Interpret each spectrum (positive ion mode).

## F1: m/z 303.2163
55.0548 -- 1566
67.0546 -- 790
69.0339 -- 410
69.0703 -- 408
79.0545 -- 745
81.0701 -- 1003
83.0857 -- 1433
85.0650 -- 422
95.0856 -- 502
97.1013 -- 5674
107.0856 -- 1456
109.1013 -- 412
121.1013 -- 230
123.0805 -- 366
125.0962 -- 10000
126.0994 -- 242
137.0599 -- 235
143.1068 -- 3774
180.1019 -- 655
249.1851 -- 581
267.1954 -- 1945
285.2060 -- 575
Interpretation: C16H31O5+; most likely C16H30O5 as [M+H]+. No structure assigned. Confidence 0.97. RT = 4.2 min.
Chance of each structure for C16H30O5 [M+H]+: 0.10 8-(8-hydroxyoctanoyloxy)octanoic acid, O=C(O)CCCCCCCOC(=O)CCCCCCCO | 0.90 none of these
Assigned peaks: 55.0548 = C4H7+ | 67.0546 = C5H7+ | 69.0339 = C4H5O+ | 69.0703 = C5H9+ | 79.0545 = C6H7+ | 81.0701 = C6H9+ | 83.0857 = C6H11+ | 85.0650 = C5H9O+ | 95.0856 = C7H11+ | 97.1013 = C7H13+ | 107.0856 = C8H11+ | 109.1013 = C8H13+ | 143.1068 = C8H15O2+ | 249.1851 = C16H25O2+ (loss of 3 H2O) | 267.1954 = C16H27O3+ (loss of 2 H2O) | 285.2060 = C16H29O4+ (loss of H2O)

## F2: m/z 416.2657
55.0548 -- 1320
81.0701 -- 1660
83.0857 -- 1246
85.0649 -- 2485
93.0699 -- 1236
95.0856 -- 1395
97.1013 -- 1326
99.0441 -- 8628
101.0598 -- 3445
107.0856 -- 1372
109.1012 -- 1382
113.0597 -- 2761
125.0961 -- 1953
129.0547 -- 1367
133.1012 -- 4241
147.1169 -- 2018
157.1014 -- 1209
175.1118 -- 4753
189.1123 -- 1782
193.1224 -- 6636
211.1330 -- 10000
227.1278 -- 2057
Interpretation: C21H38NO7+; most likely C21H34O7 as [M+NH4]+. No structure assigned. Confidence 0.97. RT = 4.3 min.
Assigned peaks: 55.0548 = C4H7+ | 81.0701 = C6H9+ | 83.0857 = C6H11+ | 85.0649 = C5H9O+ | 93.0699 = C7H9+ | 95.0856 = C7H11+ | 97.1013 = C7H13+ | 99.0441 = C5H7O2+ | 101.0598 = C5H9O2+ | 107.0856 = C8H11+ | 109.1012 = C8H13+ | 113.0597 = C6H9O2+ | 129.0547 = C6H9O3+ | 147.1169 = C11H15+ | 157.1014 = C12H13+ | 175.1118 = C12H15O+ | 189.1123 = C9H17O4+ | 193.1224 = C12H17O2+ | 211.1330 = C12H19O3+ | 227.1278 = C12H19O4+

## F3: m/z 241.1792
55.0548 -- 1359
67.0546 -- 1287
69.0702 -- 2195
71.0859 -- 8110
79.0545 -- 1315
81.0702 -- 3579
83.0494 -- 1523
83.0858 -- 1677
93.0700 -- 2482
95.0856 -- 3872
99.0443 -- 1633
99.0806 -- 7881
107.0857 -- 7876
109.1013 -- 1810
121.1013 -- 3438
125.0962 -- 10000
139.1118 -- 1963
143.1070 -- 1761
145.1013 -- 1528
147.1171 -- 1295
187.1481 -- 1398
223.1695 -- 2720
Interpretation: Level 3: related to FA 18:3;O, with -C4H6 (-54.0470 Da). Formula C14H24O3, [M+H]+. Treat the relationship as a lead only. RT = 4.2 min.
Assigned peaks: 55.0548 = C4H7+ | 67.0546 = C5H7+ | 69.0702 = C5H9+ | 71.0859 = C5H11+ | 79.0545 = C6H7+ | 81.0702 = C6H9+ | 83.0494 = C5H7O+ | 83.0858 = C6H11+ | 93.0700 = C7H9+ | 95.0856 = C7H11+ | 99.0806 = C6H11O+ | 107.0857 = C8H11+ | 109.1013 = C8H13+ | 145.1013 = C11H13+ (loss of C3H12O3) | 147.1171 = C11H15+ (loss of C3H10O3) | 223.1695 = C14H23O2+ (loss of H2O)

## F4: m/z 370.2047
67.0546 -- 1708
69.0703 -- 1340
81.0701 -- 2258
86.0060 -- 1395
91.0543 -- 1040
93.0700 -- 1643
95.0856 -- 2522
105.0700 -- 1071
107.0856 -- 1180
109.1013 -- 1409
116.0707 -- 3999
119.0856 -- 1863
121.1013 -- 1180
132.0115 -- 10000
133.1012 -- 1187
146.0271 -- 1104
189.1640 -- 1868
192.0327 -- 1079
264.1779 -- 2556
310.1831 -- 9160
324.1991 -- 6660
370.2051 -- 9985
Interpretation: C19H32NO4S+; most likely C19H31NO4S as [M+H]+. No structure assigned. Likely class: Carboxylic acids and derivatives. Confidence 0.88. RT = 4.3 min.
Assigned peaks: 67.0546 = C5H7+ | 69.0703 = C5H9+ | 81.0701 = C6H9+ | 86.0060 = C3H4NS+ | 91.0543 = C7H7+ | 93.0700 = C7H9+ | 95.0856 = C7H11+ | 105.0700 = C8H9+ | 107.0856 = C8H11+ | 109.1013 = C8H13+ | 116.0707 = C5H10NO2+ | 119.0856 = C9H11+ | 132.0115 = C4H6NO2S+ | 146.0271 = C5H8NO2S+ | 189.1640 = C14H21+ | 192.0327 = C6H10NO4S+ | 264.1779 = C16H26NS+ | 310.1831 = C17H28NO2S+ (loss of C2H4O2) | 324.1991 = C18H30NO2S+ (loss of CH2O2) | 370.2051 = C19H32NO4S+ precursor

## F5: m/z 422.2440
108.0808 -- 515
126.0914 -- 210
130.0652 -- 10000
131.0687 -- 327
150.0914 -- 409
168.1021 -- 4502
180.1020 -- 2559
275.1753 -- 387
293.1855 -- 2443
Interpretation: C25H32N3O3+; most likely C25H31N3O3 as [M+H]+. No structure assigned. Confidence 0.90. RT = 4.2 min.
Assigned peaks: 108.0808 = C7H10N+ | 130.0652 = C9H8N+ | 150.0914 = C9H12NO+ | 168.1021 = C9H14NO2+ | 180.1020 = C10H14NO2+ | 293.1855 = C16H25N2O3+

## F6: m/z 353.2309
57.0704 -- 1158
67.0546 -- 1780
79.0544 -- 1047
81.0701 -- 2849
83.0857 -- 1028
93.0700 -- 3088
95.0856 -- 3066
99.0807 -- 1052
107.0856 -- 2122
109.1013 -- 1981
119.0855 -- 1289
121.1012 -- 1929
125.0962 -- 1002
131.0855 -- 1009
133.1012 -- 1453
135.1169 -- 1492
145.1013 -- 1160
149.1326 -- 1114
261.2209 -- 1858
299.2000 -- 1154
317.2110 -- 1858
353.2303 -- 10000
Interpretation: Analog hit: FA 20:3;O2 | [M+H]+ | delta +13.9793 | +O -H2. Ion C20H33O5+, neutral C20H32O5. Probably CH2 oxidized to a carbonyl; the site is not known. The scaffold is a hypothesis. RT = 4.3 min.
Assigned peaks: 57.0704 = C4H9+ | 67.0546 = C5H7+ | 79.0544 = C6H7+ | 81.0701 = C6H9+ | 83.0857 = C6H11+ | 93.0700 = C7H9+ | 95.0856 = C7H11+ | 99.0807 = C6H11O+ | 107.0856 = C8H11+ | 109.1013 = C8H13+ | 119.0855 = C9H11+ | 131.0855 = C10H11+ | 145.1013 = C11H13+ | 149.1326 = C11H17+ | 317.2110 = C20H29O3+ (loss of 2 H2O) | 353.2303 = C20H33O5+ precursor

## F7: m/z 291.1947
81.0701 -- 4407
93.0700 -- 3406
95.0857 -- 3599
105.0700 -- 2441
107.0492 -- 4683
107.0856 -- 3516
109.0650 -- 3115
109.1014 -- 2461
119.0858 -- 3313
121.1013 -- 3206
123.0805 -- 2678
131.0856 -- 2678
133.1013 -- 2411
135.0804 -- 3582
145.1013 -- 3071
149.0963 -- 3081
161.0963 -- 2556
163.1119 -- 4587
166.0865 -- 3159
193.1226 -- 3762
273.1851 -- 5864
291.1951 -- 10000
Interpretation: Ion formula C18H27O3+; adduct and structure open. Confidence 1.00. RT = 4.3 min.
Assigned peaks: 81.0701 = C6H9+ | 93.0700 = C7H9+ | 95.0857 = C7H11+ | 105.0700 = C8H9+ | 107.0492 = C7H7O+ | 107.0856 = C8H11+ | 109.0650 = C7H9O+ | 109.1014 = C8H13+ | 119.0858 = C9H11+ | 131.0856 = C10H11+ | 135.0804 = C9H11O+ | 145.1013 = C11H13+ | 149.0963 = C10H13O+ | 161.0963 = C11H13O+ | 163.1119 = C11H15O+ | 193.1226 = C12H17O2+ (loss of C6H10O) | 273.1851 = C18H25O2+ (loss of H2O) | 291.1951 = C18H27O3+ precursor

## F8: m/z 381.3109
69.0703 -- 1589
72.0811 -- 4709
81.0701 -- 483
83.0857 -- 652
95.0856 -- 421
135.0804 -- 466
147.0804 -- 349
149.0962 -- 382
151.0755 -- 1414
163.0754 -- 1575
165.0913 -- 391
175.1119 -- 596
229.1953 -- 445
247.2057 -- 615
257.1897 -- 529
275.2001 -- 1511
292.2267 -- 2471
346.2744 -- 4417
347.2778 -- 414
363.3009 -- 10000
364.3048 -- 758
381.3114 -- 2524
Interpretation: Ion formula probably C22H41N2O3+. Confidence 0.56. RT = 4.2 min.
Assigned peaks: 69.0703 = C5H9+ | 72.0811 = C4H10N+ | 81.0701 = C6H9+ | 83.0857 = C6H11+ | 95.0856 = C7H11+ | 135.0804 = C9H11O+ | 151.0755 = C9H11O2+ | 163.0754 = C10H11O2+ | 175.1119 = C12H15O+ | 247.2057 = C17H27O+ | 292.2267 = C18H30NO2+ (loss of C4H11NO) | 346.2744 = C22H36NO2+ (loss of H2O + NH3) | 363.3009 = C22H39N2O2+ (loss of H2O) | 381.3114 = C22H41N2O3+ precursor

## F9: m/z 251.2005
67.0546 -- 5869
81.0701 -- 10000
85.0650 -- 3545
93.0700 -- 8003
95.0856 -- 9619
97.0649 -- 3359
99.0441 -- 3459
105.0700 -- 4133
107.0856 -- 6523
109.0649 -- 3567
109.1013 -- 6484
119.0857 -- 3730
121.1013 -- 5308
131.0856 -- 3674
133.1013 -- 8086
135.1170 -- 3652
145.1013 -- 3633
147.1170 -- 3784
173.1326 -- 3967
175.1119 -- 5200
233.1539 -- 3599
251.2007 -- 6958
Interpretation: Ion formula C16H27O2+; adduct and structure open. Confidence 1.00. RT = 4.3 min.
Assigned peaks: 67.0546 = C5H7+ | 81.0701 = C6H9+ | 85.0650 = C5H9O+ | 93.0700 = C7H9+ | 95.0856 = C7H11+ | 97.0649 = C6H9O+ | 99.0441 = C5H7O2+ | 105.0700 = C8H9+ | 107.0856 = C8H11+ | 109.0649 = C7H9O+ | 109.1013 = C8H13+ | 119.0857 = C9H11+ | 131.0856 = C10H11+ | 147.1170 = C11H15+ | 173.1326 = C13H17+ (loss of C3H10O2) | 251.2007 = C16H27O2+ precursor

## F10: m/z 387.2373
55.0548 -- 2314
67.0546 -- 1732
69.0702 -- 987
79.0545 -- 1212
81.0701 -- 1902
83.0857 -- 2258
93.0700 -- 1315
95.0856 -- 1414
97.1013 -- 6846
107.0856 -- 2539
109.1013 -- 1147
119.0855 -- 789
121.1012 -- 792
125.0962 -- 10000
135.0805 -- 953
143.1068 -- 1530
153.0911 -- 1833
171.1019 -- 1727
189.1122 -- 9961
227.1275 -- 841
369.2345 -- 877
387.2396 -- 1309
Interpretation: Ion formula C20H35O7+; adduct and structure open. Confidence 1.00. RT = 4.1 min.
Assigned peaks: 55.0548 = C4H7+ | 67.0546 = C5H7+ | 69.0702 = C5H9+ | 79.0545 = C6H7+ | 81.0701 = C6H9+ | 83.0857 = C6H11+ | 93.0700 = C7H9+ | 95.0856 = C7H11+ | 97.1013 = C7H13+ | 107.0856 = C8H11+ | 109.1013 = C8H13+ | 119.0855 = C9H11+ | 135.0805 = C9H11O+ | 143.1068 = C8H15O2+ | 153.0911 = C9H13O2+ | 171.1019 = C9H15O3+ | 189.1122 = C9H17O4+ | 227.1275 = C12H19O4+ | 387.2396 = C20H35O7+ precursor

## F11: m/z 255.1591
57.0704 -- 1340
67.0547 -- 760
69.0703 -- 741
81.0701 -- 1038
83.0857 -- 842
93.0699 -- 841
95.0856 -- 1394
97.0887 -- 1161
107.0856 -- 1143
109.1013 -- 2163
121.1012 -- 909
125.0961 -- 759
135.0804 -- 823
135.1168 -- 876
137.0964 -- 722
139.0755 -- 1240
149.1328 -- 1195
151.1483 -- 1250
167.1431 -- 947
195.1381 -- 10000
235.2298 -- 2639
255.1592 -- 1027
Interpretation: Ion formula C14H23O4+; adduct and structure open. Confidence 0.99. RT = 4.2 min.
Assigned peaks: 57.0704 = C4H9+ | 67.0547 = C5H7+ | 69.0703 = C5H9+ | 81.0701 = C6H9+ | 83.0857 = C6H11+ | 93.0699 = C7H9+ | 95.0856 = C7H11+ | 107.0856 = C8H11+ | 109.1013 = C8H13+ | 135.0804 = C9H11O+ | 137.0964 = C9H13O+ | 139.0755 = C8H11O2+ | 149.1328 = C11H17+ | 151.1483 = C11H19+ | 167.1431 = C11H19O+ (loss of C3H4O3) | 195.1381 = C12H19O2+ (loss of C2H4O2) | 255.1592 = C14H23O4+ precursor

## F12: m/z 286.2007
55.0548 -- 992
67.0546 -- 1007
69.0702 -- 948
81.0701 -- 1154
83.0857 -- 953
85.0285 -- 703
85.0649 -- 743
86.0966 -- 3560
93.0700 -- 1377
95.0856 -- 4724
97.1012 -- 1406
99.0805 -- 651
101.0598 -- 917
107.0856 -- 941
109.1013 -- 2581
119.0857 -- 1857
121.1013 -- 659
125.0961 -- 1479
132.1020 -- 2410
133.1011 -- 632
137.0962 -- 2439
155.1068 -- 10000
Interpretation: Ion formula C15H28NO4+; adduct and structure open. Likely class: Carboxylic acids and derivatives. Confidence 1.00. RT = 4.2 min.
Assigned peaks: 55.0548 = C4H7+ | 67.0546 = C5H7+ | 69.0702 = C5H9+ | 81.0701 = C6H9+ | 83.0857 = C6H11+ | 85.0285 = C4H5O2+ | 85.0649 = C5H9O+ | 86.0966 = C5H12N+ | 93.0700 = C7H9+ | 95.0856 = C7H11+ | 97.1012 = C7H13+ | 99.0805 = C6H11O+ | 101.0598 = C5H9O2+ | 107.0856 = C8H11+ | 109.1013 = C8H13+ | 119.0857 = C9H11+ | 132.1020 = C6H14NO2+ | 137.0962 = C9H13O+ | 155.1068 = C9H15O2+

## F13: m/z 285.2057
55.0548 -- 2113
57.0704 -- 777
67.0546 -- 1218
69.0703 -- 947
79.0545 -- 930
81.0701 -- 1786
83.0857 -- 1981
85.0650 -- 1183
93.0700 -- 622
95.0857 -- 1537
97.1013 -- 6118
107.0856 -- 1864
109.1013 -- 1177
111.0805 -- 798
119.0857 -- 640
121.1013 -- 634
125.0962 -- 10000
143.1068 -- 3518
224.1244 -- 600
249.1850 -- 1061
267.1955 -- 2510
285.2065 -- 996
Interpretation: Ion formula C16H29O4+; adduct and structure open. Confidence 0.99. RT = 4.2 min.
Assigned peaks: 55.0548 = C4H7+ | 57.0704 = C4H9+ | 67.0546 = C5H7+ | 69.0703 = C5H9+ | 79.0545 = C6H7+ | 81.0701 = C6H9+ | 83.0857 = C6H11+ | 85.0650 = C5H9O+ | 93.0700 = C7H9+ | 95.0857 = C7H11+ | 97.1013 = C7H13+ | 107.0856 = C8H11+ | 109.1013 = C8H13+ | 111.0805 = C7H11O+ | 119.0857 = C9H11+ | 143.1068 = C8H15O2+ | 249.1850 = C16H25O2+ (loss of 2 H2O) | 267.1955 = C16H27O3+ (loss of H2O) | 285.2065 = C16H29O4+ precursor

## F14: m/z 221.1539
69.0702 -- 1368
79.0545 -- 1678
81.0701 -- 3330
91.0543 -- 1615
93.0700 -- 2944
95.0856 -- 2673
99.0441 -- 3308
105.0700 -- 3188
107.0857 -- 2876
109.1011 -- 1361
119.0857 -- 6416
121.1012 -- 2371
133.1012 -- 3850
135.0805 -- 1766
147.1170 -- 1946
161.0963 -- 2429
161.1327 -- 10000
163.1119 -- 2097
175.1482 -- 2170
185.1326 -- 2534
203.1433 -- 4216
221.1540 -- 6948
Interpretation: Ion formula C14H21O2+; adduct and structure open. Confidence 0.99. RT = 4.3 min.
Assigned peaks: 69.0702 = C5H9+ | 79.0545 = C6H7+ | 81.0701 = C6H9+ | 91.0543 = C7H7+ | 93.0700 = C7H9+ | 95.0856 = C7H11+ | 99.0441 = C5H7O2+ | 105.0700 = C8H9+ | 107.0857 = C8H11+ | 109.1011 = C8H13+ | 119.0857 = C9H11+ | 135.0805 = C9H11O+ (loss of C5H10O) | 147.1170 = C11H15+ (loss of C3H6O2) | 161.0963 = C11H13O+ (loss of C3H8O) | 161.1327 = C12H17+ (loss of C2H4O2) | 163.1119 = C11H15O+ (loss of C3H6O) | 175.1482 = C13H19+ (loss of CH2O2) | 185.1326 = C14H17+ (loss of 2 H2O) | 203.1433 = C14H19O+ (loss of H2O) | 221.1540 = C14H21O2+ precursor

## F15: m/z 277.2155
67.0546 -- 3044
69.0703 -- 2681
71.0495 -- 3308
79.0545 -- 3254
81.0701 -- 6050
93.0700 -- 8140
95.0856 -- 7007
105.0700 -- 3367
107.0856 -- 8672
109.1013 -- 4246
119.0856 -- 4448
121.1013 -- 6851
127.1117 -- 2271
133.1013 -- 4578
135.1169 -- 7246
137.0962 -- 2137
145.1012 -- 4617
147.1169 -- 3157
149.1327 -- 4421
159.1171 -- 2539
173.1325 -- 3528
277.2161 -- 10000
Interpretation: Ion formula C18H29O2+; adduct and structure open. Likely class: Prenol lipids. Confidence 1.00. RT = 4.2 min.
Assigned peaks: 67.0546 = C5H7+ | 69.0703 = C5H9+ | 71.0495 = C4H7O+ | 79.0545 = C6H7+ | 81.0701 = C6H9+ | 93.0700 = C7H9+ | 95.0856 = C7H11+ | 105.0700 = C8H9+ | 107.0856 = C8H11+ | 109.1013 = C8H13+ | 119.0856 = C9H11+ | 127.1117 = C8H15O+ | 137.0962 = C9H13O+ | 145.1012 = C11H13+ | 147.1169 = C11H15+ | 149.1327 = C11H17+ | 159.1171 = C12H15+ | 173.1325 = C13H17+ | 277.2161 = C18H29O2+ precursor

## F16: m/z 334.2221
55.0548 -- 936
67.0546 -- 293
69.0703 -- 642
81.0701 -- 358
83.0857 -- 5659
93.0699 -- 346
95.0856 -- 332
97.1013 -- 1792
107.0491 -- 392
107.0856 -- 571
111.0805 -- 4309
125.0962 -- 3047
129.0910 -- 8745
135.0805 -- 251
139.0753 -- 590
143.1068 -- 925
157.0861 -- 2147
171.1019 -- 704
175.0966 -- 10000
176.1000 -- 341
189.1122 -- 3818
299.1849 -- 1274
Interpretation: C16H32NO6+; most likely C16H28O6 as [M+NH4]+. No structure assigned. Confidence 0.98. RT = 4.1 min.
Assigned peaks: 55.0548 = C4H7+ | 69.0703 = C5H9+ | 83.0857 = C6H11+ | 97.1013 = C7H13+ | 107.0856 = C8H11+ | 111.0805 = C7H11O+ | 129.0910 = C7H13O2+ | 139.0753 = C8H11O2+ | 143.1068 = C8H15O2+ | 157.0861 = C8H13O3+ | 171.1019 = C9H15O3+ | 175.0966 = C8H15O4+ | 189.1122 = C9H17O4+ | 299.1849 = C16H27O5+ (loss of H2O + NH3)

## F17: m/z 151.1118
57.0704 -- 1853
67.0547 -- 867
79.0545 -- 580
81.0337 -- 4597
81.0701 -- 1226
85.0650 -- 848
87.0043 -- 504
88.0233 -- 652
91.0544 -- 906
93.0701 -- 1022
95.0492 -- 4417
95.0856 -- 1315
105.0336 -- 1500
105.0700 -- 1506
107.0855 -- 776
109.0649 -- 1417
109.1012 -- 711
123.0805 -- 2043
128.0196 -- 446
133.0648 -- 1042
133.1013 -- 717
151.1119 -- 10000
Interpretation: Ion formula C10H15O+; adduct and structure open. Confidence 1.00. RT = 4.1 min.
Assigned peaks: 57.0704 = C4H9+ (loss of C6H6O) | 67.0547 = C5H7+ (loss of C5H8O) | 79.0545 = C6H7+ (loss of C4H8O) | 81.0337 = C5H5O+ (loss of C5H10) | 81.0701 = C6H9+ (loss of C4H6O) | 85.0650 = C5H9O+ (loss of C5H6) | 91.0544 = C7H7+ (loss of C3H8O) | 93.0701 = C7H9+ (loss of C3H6O) | 95.0492 = C6H7O+ (loss of C4H8) | 95.0856 = C7H11+ (loss of C3H4O) | 105.0700 = C8H9+ (loss of C2H6O) | 107.0855 = C8H11+ (loss of C2H4O) | 109.0649 = C7H9O+ (loss of C3H6) | 109.1012 = C8H13+ (loss of C2H2O) | 151.1119 = C10H15O+ precursor

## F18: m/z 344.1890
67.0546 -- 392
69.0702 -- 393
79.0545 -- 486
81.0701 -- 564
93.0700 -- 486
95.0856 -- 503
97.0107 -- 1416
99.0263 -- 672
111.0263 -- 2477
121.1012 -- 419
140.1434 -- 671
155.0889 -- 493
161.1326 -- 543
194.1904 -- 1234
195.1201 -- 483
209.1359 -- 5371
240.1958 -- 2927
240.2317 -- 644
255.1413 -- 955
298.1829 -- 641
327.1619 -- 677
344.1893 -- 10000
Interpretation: Ion formula C17H30NO4S+; adduct and structure open. Likely class: Carboxylic acids and derivatives. Confidence 0.92. RT = 4.2 min.
Assigned peaks: 67.0546 = C5H7+ | 69.0702 = C5H9+ | 79.0545 = C6H7+ | 81.0701 = C6H9+ | 93.0700 = C7H9+ | 95.0856 = C7H11+ | 97.0107 = C5H5S+ | 99.0263 = C5H7S+ | 111.0263 = C6H7S+ | 140.1434 = C9H18N+ | 155.0889 = C9H15S+ | 161.1326 = C12H17+ | 194.1904 = C13H24N+ | 195.1201 = C12H19S+ | 209.1359 = C13H21S+ | 240.1958 = C14H26NO2+ | 240.2317 = C15H30NO+ | 255.1413 = C14H23O2S+ (loss of C3H7NO2) | 298.1829 = C16H28NO2S+ (loss of CH2O2) | 327.1619 = C17H27O4S+ (loss of NH3) | 344.1893 = C17H30NO4S+ precursor

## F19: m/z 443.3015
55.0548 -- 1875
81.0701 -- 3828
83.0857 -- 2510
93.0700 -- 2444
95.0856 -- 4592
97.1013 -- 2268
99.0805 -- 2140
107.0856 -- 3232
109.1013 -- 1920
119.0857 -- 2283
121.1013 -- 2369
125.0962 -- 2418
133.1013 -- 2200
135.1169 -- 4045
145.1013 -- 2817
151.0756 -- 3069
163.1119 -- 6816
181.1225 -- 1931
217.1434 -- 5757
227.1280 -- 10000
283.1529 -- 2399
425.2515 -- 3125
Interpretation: Ion formula probably C24H43O7+. Another ion of the same compound would help confirm this. Confidence 0.72. RT = 4.3 min.
Assigned peaks: 55.0548 = C4H7+ | 81.0701 = C6H9+ | 83.0857 = C6H11+ | 93.0700 = C7H9+ | 95.0856 = C7H11+ | 97.1013 = C7H13+ | 99.0805 = C6H11O+ | 107.0856 = C8H11+ | 109.1013 = C8H13+ | 119.0857 = C9H11+ | 145.1013 = C11H13+ | 151.0756 = C9H11O2+ | 163.1119 = C11H15O+ | 181.1225 = C11H17O2+ | 217.1434 = C11H21O4+ | 227.1280 = C12H19O4+ | 283.1529 = C15H23O5+

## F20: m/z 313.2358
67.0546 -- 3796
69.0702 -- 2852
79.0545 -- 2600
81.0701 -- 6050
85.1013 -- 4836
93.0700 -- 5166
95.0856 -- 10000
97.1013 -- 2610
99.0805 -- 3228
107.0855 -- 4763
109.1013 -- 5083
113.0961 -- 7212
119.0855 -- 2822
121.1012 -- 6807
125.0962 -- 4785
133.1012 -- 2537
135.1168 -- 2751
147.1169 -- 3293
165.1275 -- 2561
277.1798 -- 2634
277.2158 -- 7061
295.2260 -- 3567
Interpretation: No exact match. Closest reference: 8-hydroxy-8-(3-octyloxiran-2-yl)octanoic acid, CCCCCCCCC1OC1C(O)CCCCCCC(=O)O ([M+H-H2O]+ 297.2424), shifted by +15.9949 (+O). Ion formula C18H33O4+. Likely change: an extra oxygen (hydroxylated or oxidized form). The link is tentative. RT = 4.3 min.
Assigned peaks: 67.0546 = C5H7+ | 69.0702 = C5H9+ | 79.0545 = C6H7+ | 81.0701 = C6H9+ | 85.1013 = C6H13+ | 93.0700 = C7H9+ | 95.0856 = C7H11+ | 97.1013 = C7H13+ | 99.0805 = C6H11O+ | 107.0855 = C8H11+ | 109.1013 = C8H13+ | 113.0961 = C7H13O+ | 119.0855 = C9H11+ | 147.1169 = C11H15+ | 165.1275 = C11H17O+ | 277.2158 = C18H29O2+ (loss of 2 H2O) | 295.2260 = C18H31O3+ (loss of H2O)

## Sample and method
Organism or sample type: Homo sapiens
MS platform: Q Exactive
Clinical group: healthy
Method: C18 positive ESI, Q Exactive
Material: feces
Extract: ethanol-water (9:1)
Dataset: Amerindians UrbanizationGradient
Repository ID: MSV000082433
